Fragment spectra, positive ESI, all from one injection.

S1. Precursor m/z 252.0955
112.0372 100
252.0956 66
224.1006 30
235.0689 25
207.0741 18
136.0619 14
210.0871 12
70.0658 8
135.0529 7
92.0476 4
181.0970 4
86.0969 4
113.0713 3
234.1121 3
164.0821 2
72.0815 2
Composition C9H15N3NaO4+; not identified further. Another ion of the same compound would help confirm this. (p = 0.97). It comes off at 6.1 min.
Peaks:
  70.0658: C4H8N+
  112.0372: C3H7NNaO2+
  135.0529: C5H8N2NaO+
  207.0741: C8H12N2NaO3+
  210.0871: C9H12N3O3+
  224.1006: C8H15N3NaO3+
  235.0689: C9H12N2NaO4+
  252.0956: C9H15N3NaO4+ (precursor)

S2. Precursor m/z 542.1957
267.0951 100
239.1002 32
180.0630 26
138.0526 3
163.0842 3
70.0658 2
Unassigned. It comes off at 6.1 min.

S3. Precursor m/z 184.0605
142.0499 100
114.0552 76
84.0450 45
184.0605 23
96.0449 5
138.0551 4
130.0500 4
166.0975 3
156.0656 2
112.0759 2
Composition C8H10NO4+; not identified further. (p = 1.00). It comes off at 6.2 min.
Peaks:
  84.0450: C4H6NO+
  96.0449: C5H6NO+
  114.0552: C5H8NO2+
  130.0500: C5H8NO3+
  138.0551: C7H8NO2+
  142.0499: C6H8NO3+
  184.0605: C8H10NO4+ (precursor)

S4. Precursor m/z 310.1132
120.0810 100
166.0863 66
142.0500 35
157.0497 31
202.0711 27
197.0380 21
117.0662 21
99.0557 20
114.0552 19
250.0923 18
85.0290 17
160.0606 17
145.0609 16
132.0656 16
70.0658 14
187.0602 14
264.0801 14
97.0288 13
Likely formula C11H19NO9 ([M+H]+, ion C11H20NO9+). (p = 0.94). It comes off at 6.2 min.
Peaks:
  70.0658: C4H8N+
  85.0290: C4H5O2+
  97.0288: C5H5O2+
  114.0552: C5H8NO2+
  120.0810: C8H10N+
  132.0656: C5H10NO3+
  142.0500: C6H8NO3+
  157.0497: C7H9O4+
  160.0606: C6H10NO4+
  166.0863: C9H12NO2+
  187.0602: C8H11O5+
  202.0711: C8H12NO5+
  250.0923: C9H16NO7+

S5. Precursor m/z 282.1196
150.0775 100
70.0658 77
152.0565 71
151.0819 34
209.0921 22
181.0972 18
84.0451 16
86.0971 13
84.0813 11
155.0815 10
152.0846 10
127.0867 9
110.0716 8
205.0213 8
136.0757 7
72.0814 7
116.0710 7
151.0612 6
Composition C11H16N5O4+; not identified further. (p = 0.93). It comes off at 6.3 min.
Peaks:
  70.0658: C4H8N+
  72.0814: C4H10N+
  84.0451: C4H6NO+
  84.0813: C5H10N+
  86.0971: C5H12N+
  110.0716: C5H8N3+
  116.0710: C5H10NO2+
  127.0867: C6H11N2O+
  136.0757: C8H10NO+
  150.0775: C6H8N5+
  151.0612: C6H7N4O+
  152.0565: C5H6N5O+
  155.0815: C7H11N2O2+
  181.0972: C9H13N2O2+
  209.0921: C10H13N2O3+

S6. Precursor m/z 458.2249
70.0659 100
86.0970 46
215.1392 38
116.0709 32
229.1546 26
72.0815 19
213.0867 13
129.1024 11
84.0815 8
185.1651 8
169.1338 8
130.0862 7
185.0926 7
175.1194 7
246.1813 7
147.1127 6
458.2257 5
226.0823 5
Likely formula C19H31N5O8 ([M+H]+, ion C19H32N5O8+). (p = 0.97). It comes off at 6.3 min.
Peaks:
  70.0659: C4H8N+
  72.0815: C4H10N+
  84.0815: C5H10N+
  86.0970: C5H12N+
  116.0709: C5H10NO2+
  129.1024: C6H13N2O+
  130.0862: C6H12NO2+
  147.1127: C6H15N2O2+
  169.1338: C9H17N2O+
  175.1194: C6H15N4O2+
  185.0926: C8H13N2O3+
  185.1651: C10H21N2O+
  213.0867: C9H13N2O4+
  215.1392: C10H19N2O3+
  226.0823: C9H12N3O4+
  229.1546: C11H21N2O3+
  246.1813: C11H24N3O3+
  458.2257: C19H32N5O8+ (precursor)
Chance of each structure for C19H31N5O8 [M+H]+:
  CC(C)C(NC(=O)C1CCCN1C(=O)C(CC(=O)O)NC(=O)C(N)CCC(N)=O)C(=O)O (in silico), p=0.11
  none of these, p=0.89

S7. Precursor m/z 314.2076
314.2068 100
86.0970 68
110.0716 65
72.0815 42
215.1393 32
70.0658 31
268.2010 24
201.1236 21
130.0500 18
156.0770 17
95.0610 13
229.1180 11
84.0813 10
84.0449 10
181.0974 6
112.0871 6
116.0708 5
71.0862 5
Composition C15H28N3O4+; not identified further. (p = 0.99). It comes off at 6.4 min.
Peaks:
  70.0658: C4H8N+
  71.0862: C5H11+
  72.0815: C4H10N+
  84.0449: C4H6NO+
  84.0813: C5H10N+
  86.0970: C5H12N+
  95.0610: C5H7N2+
  110.0716: C5H8N3+
  112.0871: C5H10N3+
  116.0708: C5H10NO2+
  130.0500: C5H8NO3+
  156.0770: C6H10N3O2+
  181.0974: C9H13N2O2+
  201.1236: C9H17N2O3+
  215.1393: C10H19N2O3+
  229.1180: C10H17N2O4+
  314.2068: C15H28N3O4+ (precursor)

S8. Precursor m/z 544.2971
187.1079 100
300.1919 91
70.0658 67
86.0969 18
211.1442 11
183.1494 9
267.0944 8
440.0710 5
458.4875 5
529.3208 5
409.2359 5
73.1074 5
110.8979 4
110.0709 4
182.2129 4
Likely formula C24H41N5O9 ([M+H]+, ion C24H42N5O9+). (p = 0.98). It comes off at 6.5 min.
Peaks:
  70.0658: C4H8N+
  86.0969: C5H12N+
  110.0709: C5H8N3+
  183.1494: C10H19N2O+
  187.1079: C8H15N2O3+
  211.1442: C11H19N2O2+
  267.0944: C7H15N4O7+
  300.1919: C14H26N3O4+

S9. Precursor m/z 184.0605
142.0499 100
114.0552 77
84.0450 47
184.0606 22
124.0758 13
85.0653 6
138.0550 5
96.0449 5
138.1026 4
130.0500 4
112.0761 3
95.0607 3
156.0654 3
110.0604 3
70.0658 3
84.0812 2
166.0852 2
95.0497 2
Composition C8H10NO4+; not identified further. (p = 1.00). It comes off at 6.6 min.
Peaks:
  84.0450: C4H6NO+
  85.0653: C5H9O+
  96.0449: C5H6NO+
  114.0552: C5H8NO2+
  130.0500: C5H8NO3+
  138.0550: C7H8NO2+
  142.0499: C6H8NO3+
  184.0606: C8H10NO4+ (precursor)

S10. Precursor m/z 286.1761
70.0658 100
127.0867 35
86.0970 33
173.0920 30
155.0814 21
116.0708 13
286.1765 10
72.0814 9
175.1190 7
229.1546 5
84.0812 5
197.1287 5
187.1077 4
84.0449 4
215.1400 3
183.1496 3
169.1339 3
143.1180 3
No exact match. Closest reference: diprotin A, CCC(C)C(N)C(=O)N1CCCC1C(=O)NC(C(=O)O)C(C)CC ([M+H]+ 342.2387), shifted by -56.0626 (-C4H8). So [M+H]+ of C13H23N3O4. The link is tentative. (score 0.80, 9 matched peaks). It comes off at 6.6 min.
Peaks:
  70.0658: C4H8N+
  72.0814: C4H10N+
  84.0449: C4H6NO+
  84.0812: C5H10N+
  86.0970: C5H12N+
  116.0708: C5H10NO2+
  127.0867: C6H11N2O+
  155.0814: C7H11N2O2+
  173.0920: C7H13N2O3+
  183.1496: C10H19N2O+
  229.1546: C11H21N2O3+
  286.1765: C13H24N3O4+ (precursor)

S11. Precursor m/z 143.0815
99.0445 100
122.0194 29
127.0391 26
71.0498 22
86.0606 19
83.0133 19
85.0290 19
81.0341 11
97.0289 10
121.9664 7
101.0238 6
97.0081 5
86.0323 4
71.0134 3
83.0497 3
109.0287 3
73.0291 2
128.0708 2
Composition C6H11N2O2+; not identified further. (p = 0.97). It comes off at 6.6 min.
Peaks:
  71.0498: C4H7O+
  81.0341: C5H5O+
  83.0133: C4H3O2+
  85.0290: C4H5O2+
  86.0606: C4H8NO+
  97.0289: C5H5O2+
  99.0445: C5H7O2+

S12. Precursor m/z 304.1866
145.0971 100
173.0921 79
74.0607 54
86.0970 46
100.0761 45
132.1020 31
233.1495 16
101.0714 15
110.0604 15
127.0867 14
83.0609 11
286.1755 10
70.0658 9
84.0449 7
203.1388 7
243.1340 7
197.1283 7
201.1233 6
Likely formula C13H25N3O5 ([M+H]+, ion C13H26N3O5+). (p = 1.00). It comes off at 6.6 min.
Peaks:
  70.0658: C4H8N+
  74.0607: C3H8NO+
  83.0609: C4H7N2+
  84.0449: C4H6NO+
  86.0970: C5H12N+
  100.0761: C5H10NO+
  101.0714: C4H9N2O+
  110.0604: C6H8NO+
  127.0867: C6H11N2O+
  132.1020: C6H14NO2+
  145.0971: C6H13N2O2+
  173.0921: C7H13N2O3+
  197.1283: C10H17N2O2+
  201.1233: C9H17N2O3+
  203.1388: C9H19N2O3+
  233.1495: C10H21N2O4+
  243.1340: C11H19N2O4+
Chance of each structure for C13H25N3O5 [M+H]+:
  Ala-Thr-Leu, CC(C)CC(NC(=O)C(NC(=O)C(C)N)C(C)O)C(=O)O, p=0.11
  Thr-Ala-Leu, CC(C)CC(NC(=O)C(C)NC(=O)C(N)C(C)O)C(=O)O, p=0.06
  Ala-Thr-Ile, CCC(C)C(NC(=O)C(NC(=O)C(C)N)C(C)O)C(=O)O, p=0.04
  none of these, p=0.79

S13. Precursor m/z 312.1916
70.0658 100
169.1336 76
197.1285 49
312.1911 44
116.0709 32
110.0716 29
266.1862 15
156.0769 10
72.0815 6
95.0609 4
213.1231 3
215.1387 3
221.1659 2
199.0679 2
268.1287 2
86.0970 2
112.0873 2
Likely formula C15H25N3O4 ([M+H]+, ion C15H26N3O4+). (p = 0.97). It comes off at 6.7 min.
Peaks:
  70.0658: C4H8N+
  72.0815: C4H10N+
  95.0609: C5H7N2+
  110.0716: C5H8N3+
  116.0709: C5H10NO2+
  156.0769: C6H10N3O2+
  169.1336: C9H17N2O+
  197.1285: C10H17N2O2+
  266.1862: C14H24N3O2+
  312.1911: C15H26N3O4+ (precursor)
Chance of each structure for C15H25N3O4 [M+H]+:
  Pro-Val-Pro, CC(C)C(NC(=O)C1CCCN1)C(=O)N1CCCC1C(=O)O, p=0.30
  Val-pro-pro, CC(C)C(N)C(=O)N1CCCC1C(=O)N1CCCC1C(=O)O, p=0.12
  none of these, p=0.58

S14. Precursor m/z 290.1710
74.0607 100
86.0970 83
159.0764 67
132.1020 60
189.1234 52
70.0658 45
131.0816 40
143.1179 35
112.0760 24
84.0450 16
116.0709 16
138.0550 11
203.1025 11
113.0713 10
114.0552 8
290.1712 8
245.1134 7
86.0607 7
Likely formula C12H23N3O5 ([M+H]+, ion C12H24N3O5+). (p = 0.97). It comes off at 6.7 min.
Peaks:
  70.0658: C4H8N+
  74.0607: C3H8NO+
  84.0450: C4H6NO+
  86.0607: C4H8NO+
  86.0970: C5H12N+
  112.0760: C6H10NO+
  113.0713: C5H9N2O+
  114.0552: C5H8NO2+
  116.0709: C5H10NO2+
  131.0816: C5H11N2O2+
  132.1020: C6H14NO2+
  138.0550: C7H8NO2+
  143.1179: C7H15N2O+
  159.0764: C6H11N2O3+
  189.1234: C8H17N2O3+
  203.1025: C8H15N2O4+
  245.1134: C10H17N2O5+
  290.1712: C12H24N3O5+ (precursor)
Chance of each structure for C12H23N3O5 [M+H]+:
  Thr-Gly-Leu, CC(C)CC(NC(=O)CNC(=O)C(N)C(C)O)C(=O)O, p=0.29
  Thr-Gly-Ile, CCC(C)C(NC(=O)CNC(=O)C(N)C(C)O)C(=O)O, p=0.13
  none of these, p=0.58

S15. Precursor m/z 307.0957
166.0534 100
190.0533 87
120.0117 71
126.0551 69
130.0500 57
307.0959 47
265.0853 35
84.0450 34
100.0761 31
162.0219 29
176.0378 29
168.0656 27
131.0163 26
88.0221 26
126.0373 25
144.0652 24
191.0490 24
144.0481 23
Likely formula C11H18N2O6S ([M+H]+, ion C11H19N2O6S+). Likely class: Carboxylic acids and derivatives. (p = 0.82). It comes off at 6.8 min.
Peaks:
  84.0450: C4H6NO+
  88.0221: C3H6NS+
  100.0761: C5H10NO+
  120.0117: C3H6NO2S+
  126.0373: C6H8NS+
  126.0551: C6H8NO2+
  130.0500: C5H8NO3+
  131.0163: C5H7O2S+
  144.0481: C6H10NOS+
  144.0652: C6H10NO3+
  162.0219: C5H8NO3S+
  166.0534: C5H12NO3S+
  168.0656: C8H10NO3+
  176.0378: C6H10NO3S+
  190.0533: C7H12NO3S+
  191.0490: C6H11N2O3S+
  265.0853: C9H17N2O5S+
  307.0959: C11H19N2O6S+ (precursor)

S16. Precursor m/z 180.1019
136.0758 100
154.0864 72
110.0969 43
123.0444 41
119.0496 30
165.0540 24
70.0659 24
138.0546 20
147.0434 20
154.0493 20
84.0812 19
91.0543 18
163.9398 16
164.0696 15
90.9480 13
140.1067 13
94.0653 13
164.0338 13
Composition C10H14NO2+; not identified further. (p = 1.00). It comes off at 6.8 min.
Peaks:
  70.0659: C4H8N+
  84.0812: C5H10N+
  91.0543: C7H7+
  94.0653: C6H8N+
  110.0969: C7H12N+
  119.0496: C8H7O+
  123.0444: C7H7O2+
  136.0758: C8H10NO+
  138.0546: C7H8NO2+
  154.0864: C8H12NO2+

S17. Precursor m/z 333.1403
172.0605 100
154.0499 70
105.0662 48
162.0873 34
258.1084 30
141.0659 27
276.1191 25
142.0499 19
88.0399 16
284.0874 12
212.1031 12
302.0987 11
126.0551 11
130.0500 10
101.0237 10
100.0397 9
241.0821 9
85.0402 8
Likely formula C12H20N4O7 ([M+H]+, ion C12H21N4O7+). (p = 0.94). It comes off at 6.9 min.
Peaks:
  85.0402: C3H5N2O+
  88.0399: C3H6NO2+
  100.0397: C4H6NO2+
  101.0237: C4H5O3+
  105.0662: C3H9N2O2+
  126.0551: C6H8NO2+
  130.0500: C5H8NO3+
  141.0659: C6H9N2O2+
  142.0499: C6H8NO3+
  154.0499: C7H8NO3+
  162.0873: C5H12N3O3+
  172.0605: C7H10NO4+
  212.1031: C9H14N3O3+
  241.0821: C10H13N2O5+
  258.1084: C10H16N3O5+
  276.1191: C10H18N3O6+
  284.0874: C11H14N3O6+
  302.0987: C11H16N3O7+

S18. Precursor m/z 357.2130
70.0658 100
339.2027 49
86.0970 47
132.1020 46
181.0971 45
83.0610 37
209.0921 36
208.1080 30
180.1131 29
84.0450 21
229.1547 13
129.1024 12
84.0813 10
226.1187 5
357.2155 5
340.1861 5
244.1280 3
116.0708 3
Likely formula C16H28N4O5 ([M+H]+, ion C16H29N4O5+). (p = 0.97). It comes off at 6.9 min.
Peaks:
  70.0658: C4H8N+
  83.0610: C4H7N2+
  84.0450: C4H6NO+
  84.0813: C5H10N+
  86.0970: C5H12N+
  129.1024: C6H13N2O+
  132.1020: C6H14NO2+
  180.1131: C9H14N3O+
  181.0971: C9H13N2O2+
  208.1080: C10H14N3O2+
  209.0921: C10H13N2O3+
  226.1187: C10H16N3O3+
  229.1547: C11H21N2O3+
  339.2027: C16H27N4O4+
  357.2155: C16H29N4O5+ (precursor)
Chance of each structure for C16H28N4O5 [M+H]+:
  Gln-Pro-Ile, CCC(C)C(NC(=O)C1CCCN1C(=O)C(N)CCC(N)=O)C(=O)O, p=0.11
  Gln-Ile-Pro, CCC(C)C(NC(=O)C(N)CCC(N)=O)C(=O)N1CCCC1C(=O)O, p=0.06
  none of these, p=0.83

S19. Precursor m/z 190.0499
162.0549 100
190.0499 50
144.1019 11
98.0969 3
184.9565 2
Likely formula C10H7NO3 ([M+H]+, ion C10H8NO3+). (p = 0.99). It comes off at 6.9 min.
Peaks:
  162.0549: C9H8NO2+
  190.0499: C10H8NO3+ (precursor)
Chance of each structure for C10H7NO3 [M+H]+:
  Kynurenic acid, O=C(O)c1cc(=O)c2ccccc2[nH]1, p=0.30
  8-hydroxy-2-quinolinecarboxylic acid, O=C(O)c1ccc2cccc(O)c2n1, p=0.04
  none of these, p=0.66

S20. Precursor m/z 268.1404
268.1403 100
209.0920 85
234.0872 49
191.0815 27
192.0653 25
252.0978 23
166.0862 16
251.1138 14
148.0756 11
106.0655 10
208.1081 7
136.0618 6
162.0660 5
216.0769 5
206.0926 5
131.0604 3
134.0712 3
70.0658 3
Best formula C11H17N5O3 as [M+H]+; not identified further. It comes off at 7.0 min.
Peaks:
  106.0655: C7H8N+
  136.0618: C5H6N5+
  148.0756: C9H10NO+
  162.0660: C8H8N3O+
  166.0862: C9H12NO2+
  191.0815: C10H11N2O2+
  206.0926: C10H12N3O2+
  208.1081: C10H14N3O2+
  209.0920: C10H13N2O3+
  251.1138: C11H15N4O3+
  268.1403: C11H18N5O3+ (precursor)

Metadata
Organism or sample type: Streptomyces clavuligerus
Mass spectrometer: Q Exactive
Sample metadata: genotype: nocE overexpression; extract: methanol
Data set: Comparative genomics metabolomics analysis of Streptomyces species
